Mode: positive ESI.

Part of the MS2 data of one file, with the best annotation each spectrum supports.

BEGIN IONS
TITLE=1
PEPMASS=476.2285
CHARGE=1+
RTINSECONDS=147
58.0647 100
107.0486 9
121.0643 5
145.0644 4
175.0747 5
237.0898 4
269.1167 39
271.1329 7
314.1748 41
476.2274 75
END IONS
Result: The ion is C25H34NO8+. Estimated probability 0.99.
Fragment ions: 58.0647 = C3H8N+ | 107.0486 = C7H7O+ | 121.0643 = C8H9O+ | 145.0644 = C10H9O+ | 175.0747 = C11H11O2+ | 269.1167 = C17H17O3+ | 271.1329 = C17H19O3+ | 314.1748 = C19H24NO3+ | 476.2274 = C25H34NO8+ precursor
Ranked candidates for C25H34NO8 [M]+: COc1cc2c(cc1O)C(Cc1ccc(OC3OC(CO)C(O)C(O)C3O)cc1)[N+](C)(C)CC2, p=0.30 | other, p=0.70

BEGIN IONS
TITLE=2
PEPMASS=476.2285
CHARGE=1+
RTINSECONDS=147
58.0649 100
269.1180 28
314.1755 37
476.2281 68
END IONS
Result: The ion is C25H34NO8+. Estimated probability 0.99.
Fragment ions: 58.0649 = C3H8N+ | 476.2281 = C25H34NO8+ precursor
Ranked candidates for C25H34NO8 [M]+: COc1cc2c(cc1O)C(Cc1ccc(OC3OC(CO)C(O)C(O)C3O)cc1)[N+](C)(C)CC2, p=0.30 | other, p=0.70

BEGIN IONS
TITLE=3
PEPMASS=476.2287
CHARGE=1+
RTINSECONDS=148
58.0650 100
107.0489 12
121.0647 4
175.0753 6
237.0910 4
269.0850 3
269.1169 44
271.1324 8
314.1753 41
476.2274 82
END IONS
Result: The ion is C25H34NO8+. Estimated probability 0.99.
Fragment ions: 58.0650 = C3H8N+ | 107.0489 = C7H7O+ | 121.0647 = C8H9O+ | 175.0753 = C11H11O2+ | 237.0910 = C16H13O2+ | 269.1169 = C17H17O3+ | 271.1324 = C17H19O3+ | 314.1753 = C19H24NO3+ | 476.2274 = C25H34NO8+ precursor
Ranked candidates for C25H34NO8 [M]+: COc1cc2c(cc1O)C(Cc1ccc(OC3OC(CO)C(O)C(O)C3O)cc1)[N+](C)(C)CC2, p=0.30 | other, p=0.70

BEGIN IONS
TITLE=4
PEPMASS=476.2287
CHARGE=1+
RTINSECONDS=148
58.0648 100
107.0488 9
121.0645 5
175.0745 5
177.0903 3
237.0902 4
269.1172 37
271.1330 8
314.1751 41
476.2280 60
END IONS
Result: The ion is C25H34NO8+. Estimated probability 0.99.
Fragment ions: 58.0648 = C3H8N+ | 107.0488 = C7H7O+ | 121.0645 = C8H9O+ | 175.0745 = C11H11O2+ | 237.0902 = C16H13O2+ | 269.1172 = C17H17O3+ | 271.1330 = C17H19O3+ | 314.1751 = C19H24NO3+ | 476.2280 = C25H34NO8+ precursor
Ranked candidates for C25H34NO8 [M]+: COc1cc2c(cc1O)C(Cc1ccc(OC3OC(CO)C(O)C(O)C3O)cc1)[N+](C)(C)CC2, p=0.30 | other, p=0.70

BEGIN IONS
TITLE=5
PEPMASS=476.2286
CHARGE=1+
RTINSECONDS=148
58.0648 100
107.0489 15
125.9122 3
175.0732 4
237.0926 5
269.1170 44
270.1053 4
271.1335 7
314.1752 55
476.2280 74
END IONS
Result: The ion is C25H34NO8+. Estimated probability 0.99.
Fragment ions: 58.0648 = C3H8N+ | 107.0489 = C7H7O+ | 269.1170 = C17H17O3+ | 314.1752 = C19H24NO3+ | 476.2280 = C25H34NO8+ precursor
Ranked candidates for C25H34NO8 [M]+: COc1cc2c(cc1O)C(Cc1ccc(OC3OC(CO)C(O)C(O)C3O)cc1)[N+](C)(C)CC2, p=0.30 | other, p=0.70

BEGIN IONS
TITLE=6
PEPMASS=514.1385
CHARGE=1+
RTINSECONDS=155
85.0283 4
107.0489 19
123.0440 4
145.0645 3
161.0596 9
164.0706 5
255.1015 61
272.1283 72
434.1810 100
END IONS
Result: The ion is C22H28NO11S+. Estimated probability 1.00.
Fragment ions: 85.0283 = C4H5O2+ | 107.0489 = C7H7O+ | 161.0596 = C10H9O2+ | 164.0706 = C9H10NO2+ | 255.1015 = C16H15O3+ | 272.1283 = C16H18NO3+ | 434.1810 = C22H28NO8+

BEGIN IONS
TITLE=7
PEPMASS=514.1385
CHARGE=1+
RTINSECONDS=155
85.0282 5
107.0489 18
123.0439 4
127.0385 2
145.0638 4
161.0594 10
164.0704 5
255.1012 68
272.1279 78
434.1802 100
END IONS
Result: C22H28NO11S+; most likely C22H27NO11S as [M+H]+. No structure assigned. Estimated probability 0.99.
Fragment ions: 85.0282 = C4H5O2+ | 107.0489 = C7H7O+ | 123.0439 = C7H7O2+ | 161.0594 = C10H9O2+ | 164.0704 = C9H10NO2+ | 255.1012 = C16H15O3+ | 272.1279 = C16H18NO3+ | 434.1802 = C22H28NO8+

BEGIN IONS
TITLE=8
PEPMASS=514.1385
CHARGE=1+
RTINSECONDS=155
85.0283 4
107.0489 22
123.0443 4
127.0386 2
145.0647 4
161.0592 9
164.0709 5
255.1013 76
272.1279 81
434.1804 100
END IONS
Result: The ion is C22H28NO11S+. Estimated probability 1.00.
Fragment ions: 107.0489 = C7H7O+ | 161.0592 = C10H9O2+ | 164.0709 = C9H10NO2+ | 255.1013 = C16H15O3+ | 272.1279 = C16H18NO3+ | 434.1804 = C22H28NO8+

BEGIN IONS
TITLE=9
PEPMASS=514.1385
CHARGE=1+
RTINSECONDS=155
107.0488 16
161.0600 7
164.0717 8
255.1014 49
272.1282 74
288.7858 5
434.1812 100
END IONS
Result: C22H28NO11S+; most likely C22H27NO11S as [M+H]+. No structure assigned. Estimated probability 0.99.
Fragment ions: 107.0488 = C7H7O+ | 161.0600 = C10H9O2+ | 255.1014 = C16H15O3+ | 272.1282 = C16H18NO3+ | 434.1812 = C22H28NO8+

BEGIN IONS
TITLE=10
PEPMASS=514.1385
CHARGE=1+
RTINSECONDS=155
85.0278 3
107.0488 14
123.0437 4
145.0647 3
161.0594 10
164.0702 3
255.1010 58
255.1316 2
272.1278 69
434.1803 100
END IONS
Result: The ion is C22H28NO11S+. Estimated probability 1.00.
Fragment ions: 107.0488 = C7H7O+ | 161.0594 = C10H9O2+ | 255.1010 = C16H15O3+ | 272.1278 = C16H18NO3+ | 434.1803 = C22H28NO8+

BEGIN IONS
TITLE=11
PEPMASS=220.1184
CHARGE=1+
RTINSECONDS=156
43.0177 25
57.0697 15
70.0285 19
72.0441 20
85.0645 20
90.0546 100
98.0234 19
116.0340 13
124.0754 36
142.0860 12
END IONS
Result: pantothenic acid, C9H17NO5, [M+H]+, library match (level 2). SMILES O=C(NCCC(=O)O)C(O)C(C)(C)CO.
Fragment ions: 43.0177 = C2H3O+ | 57.0697 = C4H9+ | 70.0285 = C3H4NO+ | 72.0441 = C3H6NO+ | 85.0645 = C5H9O+ | 90.0546 = C3H8NO2+ | 98.0234 = C4H4NO2+ | 116.0340 = C4H6NO3+ | 124.0754 = C7H10NO+ | 142.0860 = C7H12NO2+

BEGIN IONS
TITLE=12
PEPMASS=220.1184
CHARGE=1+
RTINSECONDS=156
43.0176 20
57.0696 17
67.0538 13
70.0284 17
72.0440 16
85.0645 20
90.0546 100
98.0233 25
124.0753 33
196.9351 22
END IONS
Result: [M+H]+ of pantothenic acid (C9H17NO5); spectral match. N(CCC(=O)O)C(=O)C(O)C(C)(C)CO.
Fragment ions: 43.0176 = C2H3O+ | 57.0696 = C4H9+ | 67.0538 = C5H7+ | 70.0284 = C3H4NO+ | 72.0440 = C3H6NO+ | 85.0645 = C5H9O+ | 90.0546 = C3H8NO2+ | 98.0233 = C4H4NO2+ | 124.0753 = C7H10NO+

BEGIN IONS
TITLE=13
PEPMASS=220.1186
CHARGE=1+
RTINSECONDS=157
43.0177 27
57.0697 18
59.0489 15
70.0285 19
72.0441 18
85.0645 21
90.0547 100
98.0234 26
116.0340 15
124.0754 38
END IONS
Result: C9H17NO5, seen as [M+H]+. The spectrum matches pantothenic acid, CC(C)(CO)C(O)C(=O)NCCC(=O)O (MSI level 2).
Fragment ions: 43.0177 = C2H3O+ | 57.0697 = C4H9+ | 59.0489 = C3H7O+ | 70.0285 = C3H4NO+ | 72.0441 = C3H6NO+ | 85.0645 = C5H9O+ | 90.0547 = C3H8NO2+ | 98.0234 = C4H4NO2+ | 116.0340 = C4H6NO3+ | 124.0754 = C7H10NO+

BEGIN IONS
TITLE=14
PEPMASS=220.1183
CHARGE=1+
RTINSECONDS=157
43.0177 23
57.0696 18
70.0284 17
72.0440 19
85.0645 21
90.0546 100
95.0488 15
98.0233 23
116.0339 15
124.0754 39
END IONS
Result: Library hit: pantothenic acid; C9H17NO5; [M+H]+; C(O)(C(=O)NCCC(=O)O)C(C)(C)CO.
Fragment ions: 43.0177 = C2H3O+ | 57.0696 = C4H9+ | 70.0284 = C3H4NO+ | 72.0440 = C3H6NO+ | 85.0645 = C5H9O+ | 90.0546 = C3H8NO2+ | 95.0488 = C6H7O+ | 98.0233 = C4H4NO2+ | 116.0339 = C4H6NO3+ | 124.0754 = C7H10NO+

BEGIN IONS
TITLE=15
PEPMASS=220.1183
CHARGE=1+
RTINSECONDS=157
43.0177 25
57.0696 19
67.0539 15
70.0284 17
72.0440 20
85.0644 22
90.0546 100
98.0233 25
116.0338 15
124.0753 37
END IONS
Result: Neutral formula C9H17NO5 ([M+H]+); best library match pantothenic acid, SMILES CC(C)(CO)C(O)C(=O)NCCC(=O)O.
Fragment ions: 43.0177 = C2H3O+ | 57.0696 = C4H9+ | 67.0539 = C5H7+ | 70.0284 = C3H4NO+ | 72.0440 = C3H6NO+ | 85.0644 = C5H9O+ | 90.0546 = C3H8NO2+ | 98.0233 = C4H4NO2+ | 116.0338 = C4H6NO3+ | 124.0753 = C7H10NO+

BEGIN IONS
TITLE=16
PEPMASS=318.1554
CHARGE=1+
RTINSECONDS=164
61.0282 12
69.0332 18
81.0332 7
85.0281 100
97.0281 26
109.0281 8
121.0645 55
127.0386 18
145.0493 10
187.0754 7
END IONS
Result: C14H20O7, seen as [M+NH4]+. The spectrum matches Salidroside, OCC1OC(OCCc2ccc(O)cc2)C(O)C(O)C1O (MSI level 2). The spectrum does not separate it from 2-[4-(2-hydroxyethyl)phenoxy]-6-(hydroxymethyl)oxane-3,4,5-triol (OCCc1ccc(OC2OC(CO)C(O)C(O)C2O)cc1).
Fragment ions: 61.0282 = C2H5O2+ | 69.0332 = C4H5O+ | 81.0332 = C5H5O+ | 85.0281 = C4H5O2+ | 97.0281 = C5H5O2+ | 109.0281 = C6H5O2+ | 121.0645 = C8H9O+ | 127.0386 = C6H7O3+ | 145.0493 = C6H9O4+ | 187.0754 = C12H11O2+

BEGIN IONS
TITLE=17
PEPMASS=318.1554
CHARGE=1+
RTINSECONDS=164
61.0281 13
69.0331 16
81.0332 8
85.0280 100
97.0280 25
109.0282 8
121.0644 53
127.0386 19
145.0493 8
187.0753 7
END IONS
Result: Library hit: Salidroside; C14H20O7; [M+NH4]+; OCC1OC(OCCc2ccc(O)cc2)C(O)C(O)C1O. The spectrum does not separate it from 2-[4-(2-hydroxyethyl)phenoxy]-6-(hydroxymethyl)oxane-3,4,5-triol (OCCc1ccc(OC2OC(CO)C(O)C(O)C2O)cc1).
Fragment ions: 61.0281 = C2H5O2+ | 69.0331 = C4H5O+ | 81.0332 = C5H5O+ | 85.0280 = C4H5O2+ | 97.0280 = C5H5O2+ | 109.0282 = C6H5O2+ | 121.0644 = C8H9O+ | 127.0386 = C6H7O3+ | 145.0493 = C6H9O4+ | 187.0753 = C12H11O2+

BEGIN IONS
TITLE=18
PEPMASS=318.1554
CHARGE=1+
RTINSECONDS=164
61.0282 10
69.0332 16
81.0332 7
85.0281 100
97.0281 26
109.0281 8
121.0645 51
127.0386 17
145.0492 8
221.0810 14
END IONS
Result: Level 2: Salidroside | C14H20O7 | [M+NH4]+ | C1(O)C(O)C(CO)OC(OCCc2ccc(O)cc2)C1O Could also be 2-[4-(2-hydroxyethyl)phenoxy]-6-(hydroxymethyl)oxane-3,4,5-triol (OCCc1ccc(OC2OC(CO)C(O)C(O)C2O)cc1).
Fragment ions: 61.0282 = C2H5O2+ | 69.0332 = C4H5O+ | 81.0332 = C5H5O+ | 85.0281 = C4H5O2+ | 97.0281 = C5H5O2+ | 109.0281 = C6H5O2+ | 121.0645 = C8H9O+ | 127.0386 = C6H7O3+ | 145.0492 = C6H9O4+

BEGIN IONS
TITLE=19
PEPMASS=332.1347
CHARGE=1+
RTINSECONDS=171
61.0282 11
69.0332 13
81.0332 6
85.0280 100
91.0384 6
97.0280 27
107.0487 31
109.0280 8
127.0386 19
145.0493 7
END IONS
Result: C14H22NO8+; most likely C14H18O8 as [M+NH4]+. No structure assigned. Estimated probability 0.97.
Fragment ions: 61.0282 = C2H5O2+ | 69.0332 = C4H5O+ | 81.0332 = C5H5O+ | 85.0280 = C4H5O2+ | 91.0384 = C3H7O3+ | 97.0280 = C5H5O2+ | 107.0487 = C7H7O+ | 109.0280 = C6H5O2+ | 127.0386 = C6H7O3+ | 145.0493 = C6H9O4+
Ranked candidates for C14H18O8 [M+NH4]+: O=C(O)Cc1ccc(OC2OC(CO)C(O)C(O)C2O)cc1, p=0.14 | 2-Hydroxyphenylacetic acid O-b-glucoside, O=C(O)Cc1ccccc1OC1OC(CO)C(O)C(O)C1O, p=0.03 | other, p=0.83

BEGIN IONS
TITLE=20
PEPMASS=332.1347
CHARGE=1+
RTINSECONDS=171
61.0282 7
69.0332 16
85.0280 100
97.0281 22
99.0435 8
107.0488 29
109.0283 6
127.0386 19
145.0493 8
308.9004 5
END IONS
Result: C14H22NO8+; most likely C14H18O8 as [M+NH4]+. No structure assigned. Likely class: Organooxygen compounds. Estimated probability 0.97.
Fragment ions: 61.0282 = C2H5O2+ | 69.0332 = C4H5O+ | 85.0280 = C4H5O2+ | 97.0281 = C5H5O2+ | 99.0435 = C5H7O2+ | 107.0488 = C7H7O+ | 109.0283 = C6H5O2+ | 127.0386 = C6H7O3+ | 145.0493 = C6H9O4+
Ranked candidates for C14H18O8 [M+NH4]+: O=C(O)Cc1ccc(OC2OC(CO)C(O)C(O)C2O)cc1, p=0.14 | 2-Hydroxyphenylacetic acid O-b-glucoside, O=C(O)Cc1ccccc1OC1OC(CO)C(O)C(O)C1O, p=0.03 | other, p=0.83

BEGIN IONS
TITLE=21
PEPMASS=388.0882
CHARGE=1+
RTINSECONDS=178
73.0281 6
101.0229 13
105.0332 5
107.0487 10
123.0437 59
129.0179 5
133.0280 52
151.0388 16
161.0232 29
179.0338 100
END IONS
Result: The ion is C15H18NO11+. Estimated probability 0.98.
Fragment ions: 73.0281 = C3H5O2+ | 101.0229 = C4H5O3+ | 105.0332 = C7H5O+ | 107.0487 = C7H7O+ | 123.0437 = C7H7O2+ | 129.0179 = C5H5O4+ | 133.0280 = C8H5O2+ | 151.0388 = C8H7O3+ | 161.0232 = C9H5O3+ | 179.0338 = C9H7O4+

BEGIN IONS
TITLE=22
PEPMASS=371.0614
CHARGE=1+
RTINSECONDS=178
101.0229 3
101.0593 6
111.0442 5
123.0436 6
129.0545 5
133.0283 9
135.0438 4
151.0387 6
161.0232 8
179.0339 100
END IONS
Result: The ion is C15H15O11+. Estimated probability 0.99.
Fragment ions: 101.0593 = C5H9O2+ | 111.0442 = C6H7O2+ | 123.0436 = C7H7O2+ | 129.0545 = C6H9O3+ | 133.0283 = C8H5O2+ | 135.0438 = C8H7O2+ | 151.0387 = C8H7O3+ | 161.0232 = C9H5O3+ | 179.0339 = C9H7O4+

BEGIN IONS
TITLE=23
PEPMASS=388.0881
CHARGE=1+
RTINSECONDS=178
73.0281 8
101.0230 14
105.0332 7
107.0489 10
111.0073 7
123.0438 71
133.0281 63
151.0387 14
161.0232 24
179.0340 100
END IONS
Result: The ion is C15H18NO11+. Estimated probability 0.98.
Fragment ions: 73.0281 = C3H5O2+ | 101.0230 = C4H5O3+ | 105.0332 = C7H5O+ | 107.0489 = C7H7O+ | 111.0073 = C5H3O3+ | 123.0438 = C7H7O2+ | 133.0281 = C8H5O2+ | 151.0387 = C8H7O3+ | 161.0232 = C9H5O3+ | 179.0340 = C9H7O4+

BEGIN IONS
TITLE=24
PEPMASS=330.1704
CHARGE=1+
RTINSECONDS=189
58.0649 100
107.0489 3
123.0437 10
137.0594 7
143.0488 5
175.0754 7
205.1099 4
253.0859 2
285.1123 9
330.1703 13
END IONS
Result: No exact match. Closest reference: Lotusine, COc1cc2c(cc1O)CC[N+](C)(C)C2Cc1ccc(O)cc1 ([M]+ 314.1751), shifted by +15.9949 (+O). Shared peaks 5, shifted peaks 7. That gives C19H24NO4+. Likely change: an extra oxygen (hydroxylated or oxidized form). Treat the relationship as a lead only.
Fragment ions: 58.0649 = C3H8N+ | 107.0489 = C7H7O+ | 123.0437 = C7H7O2+ | 137.0594 = C8H9O2+ | 143.0488 = C10H7O+ | 175.0754 = C11H11O2+ | 253.0859 = C16H13O3+ | 285.1123 = C17H17O4+ | 330.1703 = C19H24NO4+ precursor

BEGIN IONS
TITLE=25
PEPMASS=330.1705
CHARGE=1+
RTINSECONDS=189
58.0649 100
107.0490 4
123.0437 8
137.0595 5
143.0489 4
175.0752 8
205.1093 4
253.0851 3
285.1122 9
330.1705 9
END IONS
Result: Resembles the [M]+ spectrum of Lotusine (COc1cc2c(cc1O)CC[N+](C)(C)C2Cc1ccc(O)cc1, m/z 314.1751); the precursor differs by +O. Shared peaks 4, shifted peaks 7. That gives C19H24NO4+. Likely change: an extra oxygen (hydroxylated or oxidized form). Treat the relationship as a lead only.
Fragment ions: 58.0649 = C3H8N+ | 107.0490 = C7H7O+ | 123.0437 = C7H7O2+ | 137.0595 = C8H9O2+ | 143.0489 = C10H7O+ | 175.0752 = C11H11O2+ | 253.0851 = C16H13O3+ | 285.1122 = C17H17O4+ | 330.1705 = C19H24NO4+ precursor

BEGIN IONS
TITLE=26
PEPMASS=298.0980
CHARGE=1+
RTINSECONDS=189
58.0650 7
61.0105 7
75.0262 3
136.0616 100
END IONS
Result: Best structure, with high confidence: 5'-methylthioadenosine, CSCC1OC(n2cnc3c(N)ncnc32)C(O)C1O (C11H15N5O3S, [M+H]+). Estimated probability 0.95.
Fragment ions: 58.0650 = C3H8N+ | 61.0105 = C2H5S+ | 136.0616 = C5H6N5+ protonated adenine
Ranked candidates for C11H15N5O3S [M+H]+: 5'-methylthioadenosine, CSCC1OC(n2cnc3c(N)ncnc32)C(O)C1O, p=0.95 | other, p=0.05

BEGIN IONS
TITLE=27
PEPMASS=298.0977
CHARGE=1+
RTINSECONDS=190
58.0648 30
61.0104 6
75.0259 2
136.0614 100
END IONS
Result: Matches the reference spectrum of 5'-methylthioadenosine. Formula C11H15N5O3S, ion [M+H]+, structure CSCC1OC(n2cnc3c(N)ncnc32)C(O)C1O.
Fragment ions: 61.0104 = C2H5S+ | 75.0259 = C3H7S+ | 136.0614 = C5H6N5+ protonated adenine

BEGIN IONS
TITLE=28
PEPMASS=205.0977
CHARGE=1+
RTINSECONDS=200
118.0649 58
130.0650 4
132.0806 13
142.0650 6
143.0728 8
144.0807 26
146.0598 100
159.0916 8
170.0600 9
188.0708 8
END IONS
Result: Level 2: Tryptophan | C11H12N2O2 | [M+H]+ | c12ccccc1c(CC(N)C(=O)O)c[nH]2.
Fragment ions: 118.0649 = C8H8N+ | 130.0650 = C9H8N+ indolylmethyl (quinolinium) | 132.0806 = C9H10N+ | 142.0650 = C10H8N+ | 144.0807 = C10H10N+ | 146.0598 = C9H8NO+ | 159.0916 = C10H11N2+ tryptophan immonium | 170.0600 = C11H8NO+ | 188.0708 = C11H10NO2+

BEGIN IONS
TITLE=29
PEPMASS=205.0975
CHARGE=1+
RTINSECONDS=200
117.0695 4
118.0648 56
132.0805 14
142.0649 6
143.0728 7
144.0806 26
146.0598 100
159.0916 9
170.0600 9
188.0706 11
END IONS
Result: Putatively Tryptophan (C11H12N2O2, [M+H]+): NC(Cc1c[nH]c2ccccc12)C(=O)O.
Fragment ions: 117.0695 = C9H9+ | 118.0648 = C8H8N+ | 132.0805 = C9H10N+ | 142.0649 = C10H8N+ | 144.0806 = C10H10N+ | 146.0598 = C9H8NO+ | 159.0916 = C10H11N2+ tryptophan immonium | 170.0600 = C11H8NO+ | 188.0706 = C11H10NO2+

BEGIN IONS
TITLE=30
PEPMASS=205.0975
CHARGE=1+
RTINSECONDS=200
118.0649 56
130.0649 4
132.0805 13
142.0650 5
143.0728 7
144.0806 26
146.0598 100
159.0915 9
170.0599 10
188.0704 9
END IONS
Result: Neutral formula C11H12N2O2 ([M+H]+); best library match Tryptophan, SMILES NC(Cc1c[nH]c2ccccc12)C(=O)O.
Fragment ions: 118.0649 = C8H8N+ | 130.0649 = C9H8N+ indolylmethyl (quinolinium) | 132.0805 = C9H10N+ | 142.0650 = C10H8N+ | 144.0806 = C10H10N+ | 146.0598 = C9H8NO+ | 159.0915 = C10H11N2+ tryptophan immonium | 170.0599 = C11H8NO+ | 188.0704 = C11H10NO2+

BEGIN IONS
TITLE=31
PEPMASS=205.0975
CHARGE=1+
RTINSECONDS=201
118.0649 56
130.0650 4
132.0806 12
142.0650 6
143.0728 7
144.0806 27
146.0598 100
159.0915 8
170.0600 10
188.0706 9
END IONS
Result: C11H12N2O2, seen as [M+H]+. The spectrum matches Tryptophan, NC(Cc1c[nH]c2ccccc12)C(=O)O (MSI level 2).
Fragment ions: 118.0649 = C8H8N+ | 130.0650 = C9H8N+ indolylmethyl (quinolinium) | 132.0806 = C9H10N+ | 142.0650 = C10H8N+ | 144.0806 = C10H10N+ | 146.0598 = C9H8NO+ | 159.0915 = C10H11N2+ tryptophan immonium | 170.0600 = C11H8NO+ | 188.0706 = C11H10NO2+

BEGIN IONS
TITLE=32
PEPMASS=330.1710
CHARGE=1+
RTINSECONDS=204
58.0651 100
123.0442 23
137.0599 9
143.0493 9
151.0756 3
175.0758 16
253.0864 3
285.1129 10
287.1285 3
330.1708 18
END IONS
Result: C19H24NO4+; most likely C19H24NO4 as [M]+. No structure assigned. Estimated probability 0.98.
Fragment ions: 58.0651 = C3H8N+ | 123.0442 = C7H7O2+ | 137.0599 = C8H9O2+ | 143.0493 = C10H7O+ | 175.0758 = C11H11O2+ | 330.1708 = C19H24NO4+ precursor
Ranked candidates for C19H24NO4 [M]+: COc1cc2c(cc1O)C(Cc1ccc(O)c(O)c1)[N+](C)(C)CC2, p=0.25 | COc1cc2c(cc1O)CC[N+](C)(C)C2Cc1ccc(O)c(O)c1 (in silico), p=0.09 | other, p=0.66

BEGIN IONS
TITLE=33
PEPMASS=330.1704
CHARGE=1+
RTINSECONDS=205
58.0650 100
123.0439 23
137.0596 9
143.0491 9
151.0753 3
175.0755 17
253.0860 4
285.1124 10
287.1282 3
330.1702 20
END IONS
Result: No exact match. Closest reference: Lotusine, COc1cc2c(cc1O)CC[N+](C)(C)C2Cc1ccc(O)cc1 ([M]+ 314.1751), shifted by +15.9949 (+O). 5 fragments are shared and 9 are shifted. Ion formula C19H24NO4+. Suggests an extra oxygen (hydroxylated or oxidized form).
Fragment ions: 58.0650 = C3H8N+ | 123.0439 = C7H7O2+ | 137.0596 = C8H9O2+ | 143.0491 = C10H7O+ | 151.0753 = C9H11O2+ | 175.0755 = C11H11O2+ | 253.0860 = C16H13O3+ | 285.1124 = C17H17O4+ | 287.1282 = C17H19O4+ | 330.1702 = C19H24NO4+ precursor

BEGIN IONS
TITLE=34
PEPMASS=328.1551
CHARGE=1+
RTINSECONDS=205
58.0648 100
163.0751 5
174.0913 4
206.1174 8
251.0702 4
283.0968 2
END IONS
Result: The ion is C19H22NO4+. Estimated probability 1.00.
Fragment ions: 58.0648 = C3H8N+ | 163.0751 = C10H11O2+ | 206.1174 = C12H16NO2+

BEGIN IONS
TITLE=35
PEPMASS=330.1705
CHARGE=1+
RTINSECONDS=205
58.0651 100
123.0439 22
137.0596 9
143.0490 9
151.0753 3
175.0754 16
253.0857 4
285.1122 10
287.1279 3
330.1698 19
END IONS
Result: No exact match. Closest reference: Lotusine, COc1cc2c(cc1O)CC[N+](C)(C)C2Cc1ccc(O)cc1 ([M]+ 314.1751), shifted by +15.9949 (+O). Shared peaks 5, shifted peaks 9. That gives C19H24NO4+. Likely change: an extra oxygen (hydroxylated or oxidized form).
Fragment ions: 58.0651 = C3H8N+ | 123.0439 = C7H7O2+ | 137.0596 = C8H9O2+ | 143.0490 = C10H7O+ | 151.0753 = C9H11O2+ | 175.0754 = C11H11O2+ | 253.0857 = C16H13O3+ | 285.1122 = C17H17O4+ | 287.1279 = C17H19O4+ | 330.1698 = C19H24NO4+ precursor

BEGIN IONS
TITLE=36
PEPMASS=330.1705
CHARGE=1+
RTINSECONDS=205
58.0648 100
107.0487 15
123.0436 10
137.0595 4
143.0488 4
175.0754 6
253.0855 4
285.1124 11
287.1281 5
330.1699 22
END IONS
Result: Level 3: related to the [M]+ ion of Lotusine, COc1cc2c(cc1O)CC[N+](C)(C)C2Cc1ccc(O)cc1, with +O (+15.9949 Da). (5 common, 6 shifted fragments) Ion formula C19H24NO4+. Reads as an extra oxygen (hydroxylated or oxidized form). The link is tentative.
Fragment ions: 58.0648 = C3H8N+ | 107.0487 = C7H7O+ | 123.0436 = C7H7O2+ | 137.0595 = C8H9O2+ | 143.0488 = C10H7O+ | 175.0754 = C11H11O2+ | 253.0855 = C16H13O3+ | 285.1124 = C17H17O4+ | 287.1281 = C17H19O4+ | 330.1699 = C19H24NO4+ precursor

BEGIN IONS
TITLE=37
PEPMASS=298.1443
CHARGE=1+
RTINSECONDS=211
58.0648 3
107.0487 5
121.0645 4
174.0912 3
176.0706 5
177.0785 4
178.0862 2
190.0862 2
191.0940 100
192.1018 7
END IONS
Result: C18H20NO3+; most likely C18H20NO3 as [M]+. No structure assigned. Estimated probability 0.75.
Fragment ions: 107.0487 = C7H7O+ | 121.0645 = C8H9O+ | 176.0706 = C10H10NO2+ | 191.0940 = C11H13NO2+• | 192.1018 = C11H14NO2+
Ranked candidates for C18H20NO3 [M]+: C[N+]1(C)C=Cc2cc(O)c(O)cc2C1Cc1ccc(O)cc1, p=0.50 | other, p=0.50

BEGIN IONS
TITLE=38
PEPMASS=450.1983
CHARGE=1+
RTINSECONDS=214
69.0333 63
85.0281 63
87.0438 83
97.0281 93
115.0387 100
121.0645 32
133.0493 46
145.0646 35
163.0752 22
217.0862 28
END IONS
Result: osmanthuside H, OCC1(O)COC(OCC2OC(OCCc3ccc(O)cc3)C(O)C(O)C2O)C1O or a close isomer (C19H28O11, [M+NH4]+). Likely class: Phenols. Estimated probability 0.91.
Fragment ions: 69.0333 = C4H5O+ | 85.0281 = C4H5O2+ | 87.0438 = C4H7O2+ | 97.0281 = C5H5O2+ | 115.0387 = C5H7O3+ | 121.0645 = C8H9O+ | 133.0493 = C5H9O4+ | 145.0646 = C10H9O+ | 163.0752 = C10H11O2+ | 217.0862 = C13H13O3+
